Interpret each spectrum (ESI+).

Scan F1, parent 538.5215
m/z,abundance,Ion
252.272,81,C17H34N+
264.272,802,C18H34N+
265.274,125,
282.282,103,C18H36NO+
283.282,27,
490.498,20,
502.499,70,C34H64NO+
520.512,999,C34H66NO2+
521.513,266,
522.515,40,
536.575,32,
Result: Cer 18:1;O2/16:0, C34H67NO3, [M+H]+; ceramide by its class-specific fragments. RT 827 s.

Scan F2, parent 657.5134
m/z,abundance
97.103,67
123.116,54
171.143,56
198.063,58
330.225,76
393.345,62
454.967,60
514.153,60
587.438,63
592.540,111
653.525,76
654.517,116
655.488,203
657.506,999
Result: No annotation. RT 807 s.

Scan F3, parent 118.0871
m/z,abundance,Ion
101.060,134,C5H9O2+
104.938,88,
118.088,999,C5H12NO2+ precursor
Result: Composition C5H12NO2+; not identified further. RT 834 s.

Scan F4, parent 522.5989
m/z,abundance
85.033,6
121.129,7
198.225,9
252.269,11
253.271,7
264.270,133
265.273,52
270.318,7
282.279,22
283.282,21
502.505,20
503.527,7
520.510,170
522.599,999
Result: No confident match or formula. RT 828 s.

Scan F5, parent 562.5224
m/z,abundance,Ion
149.133,100,C11H17+
173.091,103,
252.270,240,C17H34N+
264.270,999,C18H34N+
265.271,367,
282.281,312,C18H36NO+
316.274,98,
330.257,153,
405.374,130,C27H49O2+
527.482,114,C36H63O2+
544.508,784,C36H66NO2+
545.504,285,
559.376,135,
559.489,135,
Result: Cer 18:1;O2/18:2, C36H67NO3, [M+H]+; ceramide by its class-specific fragments. RT 797 s.

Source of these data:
Sample origin: Mus musculus
Mass spectrometer: maXis
Preparation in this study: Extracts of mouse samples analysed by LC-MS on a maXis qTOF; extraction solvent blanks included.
This injection: model: MUP-uPA; genotype: Cd8a knockout
Dataset: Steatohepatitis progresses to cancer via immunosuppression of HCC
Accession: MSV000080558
